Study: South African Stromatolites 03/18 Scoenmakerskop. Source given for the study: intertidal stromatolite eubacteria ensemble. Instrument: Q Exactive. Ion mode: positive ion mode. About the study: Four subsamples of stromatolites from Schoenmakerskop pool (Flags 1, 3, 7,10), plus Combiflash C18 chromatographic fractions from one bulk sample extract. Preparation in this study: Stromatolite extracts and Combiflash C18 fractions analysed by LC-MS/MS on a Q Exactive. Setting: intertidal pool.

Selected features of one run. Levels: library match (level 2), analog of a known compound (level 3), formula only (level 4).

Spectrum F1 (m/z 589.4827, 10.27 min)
81.070 38 C6H9+
83.086 29 C6H11+
91.054 24 C7H7+
93.070 28 C7H9+
95.086 66 C7H11+
105.070 40 C8H9+
107.086 27 C8H11+
109.101 35 C8H13+
119.086 42 C9H11+
121.101 24 C9H13+
131.086 28 C10H11+
133.102 45 C10H13+
135.117 31 C10H15+
145.101 28 C11H13+
147.117 44 C11H15+
159.117 21 C12H15+
161.133 34 C12H17+
241.196 34 C18H25+
259.206 100 C18H27O+
313.274 93 C19H37O3+
333.242 32 C21H33O3+
571.473 25 C37H63O4+
Result: Ion C37H65O5+, likely [M+H]+ of C37H64O5; structure open.

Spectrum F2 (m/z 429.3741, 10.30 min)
81.070 6 C6H9+
83.895 3
85.101 6 C6H13+
95.086 7 C7H11+
97.102 4 C7H13+
109.101 4 C8H13+
130.061 3
149.096 12 C10H13O+
159.117 4 C12H15+
163.112 24 C11H15O+
165.091 100 C10H13O2+
173.097 3
175.112 8 C12H15O+
177.090 7 C11H13O2+
191.107 11 C12H15O2+
205.122 13 C13H17O2+
219.138 6 C14H19O2+
289.136 3
317.208 3
398.481 3
429.372 36 precursor
Result: Ion formula C29H49O2+; adduct and structure open.
Structure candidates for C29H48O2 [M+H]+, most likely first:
- Cc1c(C)c2c(c(C)c1O)CCC(C)(C=CCC(C)CCCC(C)CCCC(C)C)O2: 26%
- other: 74%

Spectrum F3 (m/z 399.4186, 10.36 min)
81.070 7 C6H9+
83.086 93 C6H11+
85.101 23 C6H13+
91.905 7
95.086 10 C7H11+
97.101 100 C7H13+
98.984 6
99.117 6 C7H15+
101.096 11 C6H13O+
111.117 62 C8H15+
125.133 23 C9H17+
191.144 6
199.073 36
299.162 17
Result: Ion C26H55O2+, likely [M+H]+ of C26H54O2; structure open.
Structure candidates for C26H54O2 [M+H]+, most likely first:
- hexacosane-1,14-diol, CCCCCCCCCCCCC(O)CCCCCCCCCCCCCO: 7%
- hexacosane-1,13-diol, CCCCCCCCCCCCCC(O)CCCCCCCCCCCCO: 6%
- CCCCCCCCCCCCCCC(O)CCCCCCCCCCCO: 5%
- hexacosane-1,16-diol, CCCCCCCCCCC(O)CCCCCCCCCCCCCCCO: 4%
- 1,26-Hexacosanediol, OCCCCCCCCCCCCCCCCCCCCCCCCCCO: 4%
- other: 74%

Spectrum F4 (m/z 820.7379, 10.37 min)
81.070 21 C6H9+
83.086 11 C6H11+
85.101 6 C6H13+
93.070 6 C7H9+
95.086 21 C7H11+
97.101 13 C7H13+
107.086 5 C8H11+
109.101 11 C8H13+
121.101 11 C9H13+
123.117 6 C9H15+
135.117 10 C10H15+
137.133 5 C10H17+
149.133 5 C11H17+
237.221 7 C16H29O+
464.181 6
492.177 11
498.224 6
510.188 23
524.201 26
542.213 10
547.472 33 C35H63O4+
549.488 100 C35H65O4+
Result: Lipid: TG 48:2 (C51H94O6, [M+NH4]+).

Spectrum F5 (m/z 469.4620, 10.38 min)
81.070 75 C6H9+
83.086 88 C6H11+
85.101 9 C6H13+
93.070 32 C7H9+
95.086 100 C7H11+
97.065 18 C6H9O+
97.101 43 C7H13+
107.086 30 C8H11+
109.101 74 C8H13+
111.081 15 C7H11O+
111.117 13 C8H15+
121.101 30 C9H13+
123.117 21 C9H15+
135.117 12 C10H15+
149.133 79 C11H17+
165.164 27 C12H21+
167.143 32 C11H19O+
183.175 23 C12H23O+
201.185 15 C12H25O2+
415.431 12 C30H55+
433.440 27 C30H57O+
451.451 27 C30H59O2+
Result: Ion C30H61O3+, likely [M+H]+ of C30H60O3; structure open.

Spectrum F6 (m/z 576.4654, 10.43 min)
77.006 4 C2H5OS+
83.086 5 C6H11+
85.101 14 C6H13+
97.101 10 C7H13+
105.001 100 C3H5O2S+
111.117 8 C8H15+
123.011 8 C3H7O3S+
273.188 5 C15H29O2S+
291.199 5 C15H31O3S+
345.210 13
531.408 10 C30H59O5S+
Result: Ion C32H66NO5S+, likely [M+NH4]+ of C32H62O5S; structure open. Class: Carboxylic acids and derivatives.

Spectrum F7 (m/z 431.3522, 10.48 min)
81.070 5 C6H9+
83.086 4 C6H11+
85.101 8 C6H13+
95.086 7 C7H11+
97.101 4 C7H13+
137.060 5 C8H9O2+
151.076 23 C9H11O2+
165.055 8 C9H9O3+
165.091 9 C10H13O2+
167.070 100 C9H11O3+
177.091 7 C11H13O2+
179.070 6 C10H11O3+
179.107 4 C11H15O2+
181.086 6 C10H13O3+
189.091 8 C12H13O2+
193.086 12 C11H13O3+
203.107 7 C13H15O2+
207.102 16 C12H15O3+
217.123 6 C14H17O2+
221.118 7 C13H17O3+
413.341 5 C28H45O2+
431.352 39 precursor
Result: Ion formula C28H47O3+; adduct and structure open.

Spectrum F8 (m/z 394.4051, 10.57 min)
81.070 3 C6H9+
83.086 37 C6H11+
85.101 16 C6H13+
90.976 1
91.903 2
95.086 2
97.101 58 C7H13+
99.117 3 C7H15+
100.076 2
111.117 34 C8H15+
125.133 10 C9H17+
127.147 1
130.159 12 C8H20N+
139.148 4 C10H19+
156.139 3 C9H18NO+
198.185 2
212.201 1
228.183 1
254.248 2
394.405 100 precursor
Result: Ion C26H52NO+, likely [M+H]+ of C26H51NO; structure open.

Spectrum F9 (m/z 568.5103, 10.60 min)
81.070 74 C6H9+
93.070 43 C7H9+
95.086 91 C7H11+
105.070 27 C8H9+
107.086 62 C8H11+
109.101 100 C8H13+
119.086 41 C9H11+
121.101 69 C9H13+
123.117 39 C9H15+
133.101 35 C10H13+
135.117 49 C10H15+
145.101 25 C11H13+
147.117 28 C11H15+
149.133 36 C11H17+
159.117 27 C12H15+
161.133 41 C12H17+
163.148 24 C12H19+
173.133 28 C13H17+
175.148 24 C13H19+
187.148 17 C14H19+
189.164 26 C14H21+
201.164 16 C15H21+
Result: Ion C38H66NO2+, likely [M+NH4]+ of C38H62O2; structure open.

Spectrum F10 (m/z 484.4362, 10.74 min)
81.070 5 C6H9+
83.086 58 C6H11+
85.101 28 C6H13+
95.086 4 C7H11+
97.101 100 C7H13+
99.117 3
111.117 58 C8H15+
125.133 24 C9H17+
139.148 6 C10H19+
153.164 3
Result: Ion formula probably C29H58NO4+.

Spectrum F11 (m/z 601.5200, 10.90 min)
79.055 3 C6H7+
81.070 26 C6H9+
83.086 8 C6H11+
91.906 3
93.070 8 C7H9+
95.086 28 C7H11+
97.101 7 C7H13+
105.070 3 C8H9+
107.086 6 C8H11+
109.101 21 C8H13+
111.117 3 C8H15+
119.086 3 C9H11+
121.101 8 C9H13+
123.117 8 C9H15+
133.101 4 C10H13+
135.117 8 C10H15+
137.133 4 C10H17+
149.133 4 C11H17+
151.149 4 C11H19+
527.485 6 C36H63O2+
545.493 17 C36H65O3+
601.521 100 precursor
Result: Ion formula C39H69O4+; adduct and structure open.

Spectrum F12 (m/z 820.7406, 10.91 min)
79.055 4 C6H7+
81.070 26 C6H9+
83.086 14 C6H11+
85.101 8 C6H13+
93.070 9 C7H9+
95.086 29 C7H11+
97.101 14 C7H13+
107.085 7 C8H11+
109.101 15 C8H13+
111.117 6 C8H15+
121.101 14 C9H13+
123.117 10 C9H15+
135.117 7 C10H15+
137.133 5 C10H17+
149.132 5 C11H17+
237.222 7 C16H29O+
239.238 5 C16H31O+
523.474 7 C33H63O4+
547.473 40 C35H63O4+
549.488 100 C35H65O4+
549.572 5
575.506 8 C37H67O4+
Result: triacylglycerol; TG 48:2; C51H94O6; [M+NH4]+.

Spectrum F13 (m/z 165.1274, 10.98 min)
81.070 3 C6H9+
83.061 5
83.086 1
91.905 2
95.049 62 C6H7O+
95.086 3 C7H11+
105.070 2
107.061 5
107.086 8 C8H11+
109.065 19 C7H9O+
119.085 1
121.101 2
123.081 1
123.092 2
124.087 11
137.132 2
147.117 10 C11H15+
148.087 5
165.128 100 precursor
Result: Ion formula C11H17O+; adduct and structure open.

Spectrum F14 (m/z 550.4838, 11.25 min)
85.101 2
91.903 2
125.060 3
137.060 77 C8H9O2+
298.347 4
473.436 100 C32H57O2+
550.489 6 precursor
Result: Ion formula probably C34H64NO4+.

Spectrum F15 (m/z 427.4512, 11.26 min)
81.070 7 C6H9+
83.086 66 C6H11+
85.101 38 C6H13+
91.014 4
91.904 4
95.086 6 C7H11+
97.101 100 C7H13+
109.102 5 C8H13+
111.117 61 C8H15+
125.132 15 C9H17+
187.239 5
189.984 4
201.973 4
Result: Ion formula probably C28H59O2+.
Structure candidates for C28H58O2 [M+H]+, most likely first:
- 1,28-Octacosanediol, OCCCCCCCCCCCCCCCCCCCCCCCCCCCCO: 24%
- other: 76%

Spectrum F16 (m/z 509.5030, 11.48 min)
81.070 7 C6H9+
95.086 9 C7H11+
97.101 6 C7H13+
106.859 3
109.101 4
123.117 3
135.117 5 C10H15+
152.966 3
225.234 4
226.217 8 C14H28NO+
253.264 21 C16H33N2+
254.248 100 C16H32NO+
260.177 3
271.275 27 C16H35N2O+
281.296 27 C18H37N2+
282.280 97 C18H36NO+
299.305 24 C18H39N2O+
310.312 9 C20H40NO+
318.864 3
355.794 3
509.504 15 precursor
Result: Ion C32H65N2O2+, likely [M+H]+ of C32H64N2O2; structure open. Class: Fatty Acyls.
Structure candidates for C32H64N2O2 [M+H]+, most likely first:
- N-[2-(tetradecanoylamino)ethyl]hexadecanamide, CCCCCCCCCCCCCCCC(=O)NCCNC(=O)CCCCCCCCCCCCC: 50%
- other: 50%

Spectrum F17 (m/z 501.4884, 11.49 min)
81.070 13 C6H9+
83.086 31 C6H11+
85.101 9 C6H13+
89.060 100
91.902 8
91.907 6
95.086 12 C7H11+
97.101 34 C7H13+
103.075 34 C5H11O2+
109.102 10 C8H13+
111.117 22 C8H15+
121.086 55 C5H13O3+
123.117 8 C9H15+
125.133 9 C9H17+
143.865 5
202.136 5
321.882 5
385.922 5
406.840 5
483.474 10
501.487 14 precursor
Result: Ion formula C31H65O4+; adduct and structure open.

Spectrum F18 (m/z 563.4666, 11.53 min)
91.905 3
111.044 5 C6H7O2+
153.055 11 C8H9O3+
163.112 4
181.050 9 C9H9O4+
181.122 3
191.107 7 C12H15O2+
209.118 100 C12H17O3+
219.101 4
237.113 93 C13H17O4+
265.181 3
293.175 13 C17H25O4+
507.409 3
Result: Ion formula C35H63O5+; adduct and structure open.

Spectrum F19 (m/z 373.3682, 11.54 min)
75.044 14 C3H7O2+
83.086 4
85.101 100 C6H13+
87.977 8
93.055 21 C3H9O3+
97.101 3
99.117 9 C7H15+
113.133 4 C8H17+
127.148 3
166.000 2
209.884 2
220.952 2
279.103 2
Result: Ion C23H49O3+, likely [M+H]+ of C23H48O3; structure open.

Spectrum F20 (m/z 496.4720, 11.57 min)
81.070 19 C6H9+
83.086 35 C6H11+
95.086 21 C7H11+
97.101 32 C7H13+
100.076 6 C5H10NO+
107.086 7 C8H11+
109.101 13 C8H13+
111.117 15 C8H15+
114.092 7 C6H12NO+
121.101 9 C9H13+
123.117 12 C9H15+
128.107 7 C7H14NO+
135.117 17 C10H15+
137.133 6 C10H17+
149.133 12 C11H17+
163.149 6 C12H19+
219.212 21 C16H27+
237.222 47 C16H29O+
240.232 7 C15H30NO+
254.248 100 C16H32NO+
268.266 6
272.258 22 C16H34NO2+
Result: Ion C31H62NO3+, likely [M+H]+ of C31H61NO3; structure open.

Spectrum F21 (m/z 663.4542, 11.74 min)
327.078 23
383.141 39 C22H24O4P+
439.204 59 C26H32O4P+
495.266 100 C30H40O4P+
551.329 56 C34H48O4P+
607.392 35 C38H56O4P+
663.454 9 precursor
Result: Putatively Tris(2,4-di-tert-butylphenyl)phosphate (C42H63O4P, [M+H]+): CC(C)(C)c1ccc(OP(=O)(Oc2ccc(C(C)(C)C)cc2C(C)(C)C)Oc2ccc(C(C)(C)C)cc2C(C)(C)C)c(C(C)(C)C)c1

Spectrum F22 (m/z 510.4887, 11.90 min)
81.070 24 C6H9+
83.086 22 C6H11+
85.101 5 C6H13+
93.070 6 C7H9+
95.086 28 C7H11+
97.065 5 C6H9O+
97.101 29 C7H13+
107.086 7 C8H11+
109.102 15 C8H13+
111.117 12 C8H15+
114.092 5 C6H12NO+
121.102 13 C9H13+
123.117 13 C9H15+
135.117 16 C10H15+
137.133 8 C10H17+
149.133 11 C11H17+
151.149 6 C11H19+
163.148 7 C12H19+
233.227 20 C17H29+
251.237 22 C17H31O+
268.264 100 C17H34NO+
286.275 20 C17H36NO2+
Result: Ion formula C32H64NO3+; adduct and structure open.

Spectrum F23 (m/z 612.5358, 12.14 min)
81.070 5 C6H9+
83.086 5 C6H11+
85.101 7 C6H13+
91.054 4
95.086 12 C7H11+
97.101 6 C7H13+
109.102 8 C8H13+
119.049 5 C8H7O+
136.076 98 C8H10NO+
160.076 3
356.296 5 C24H38NO+
374.306 100 C24H40NO2+
594.523 8 C40H68NO2+
Result: Ion formula probably C40H70NO3+.

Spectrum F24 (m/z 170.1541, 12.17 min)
111.117 22 C8H15+
128.144 100 C8H18N+
170.154 86 precursor
Result: Ion C10H20NO+, likely [M+H]+ of C10H19NO; structure open.

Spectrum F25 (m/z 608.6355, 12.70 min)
78.923 3
83.086 9 C6H11+
85.101 3
95.086 4 C7H11+
97.101 9 C7H13+
111.117 4 C8H15+
284.295 12 C18H38NO+
296.332 100 C20H42N+
296.365 5
298.311 13 C19H40NO+
298.342 3
310.348 57 C21H44N+
312.326 25 C20H42NO+
314.342 8 C20H44NO+
324.363 34 C22H46N+
342.375 5
353.374 3
590.624 58 C40H80NO+
608.634 16 precursor
Result: Ion C40H82NO2+, likely [M+H]+ of C40H81NO2; structure open.
Structure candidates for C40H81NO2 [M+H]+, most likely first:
- CCCCCCCCCCCCCCCCCCCC(=O)NC(C)C(O)CCCCCCCCCCCCCCCCC (in silico): 9%
- CCCCCCCCCCCCCCCCCCCC(=O)NC(CO)CCCCCCCCCCCCCCCCCC (in silico): 5%
- CCCCCCCCCCCCCCCCCCCC(=O)NC(CCC)C(O)CCCCCCCCCCCCCCC (in silico): 3%
- other: 83%

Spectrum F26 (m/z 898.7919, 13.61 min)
79.055 7 C6H7+
81.070 37 C6H9+
83.086 12 C6H11+
91.054 6 C7H7+
91.904 14
92.072 5
93.070 16 C7H9+
95.086 47 C7H11+
97.101 10 C7H13+
105.070 7 C8H9+
107.085 10 C8H11+
109.101 12 C8H13+
111.117 7 C8H15+
117.156 5
121.101 17 C9H13+
123.117 7 C9H15+
135.117 9 C10H15+
149.133 8 C11H17+
265.253 6 C18H33O+
337.276 7
599.502 45 C39H67O4+
601.519 100 C39H69O4+
Result: Ion C57H104NO6+, likely [M+NH4]+ of C57H100O6; structure open.
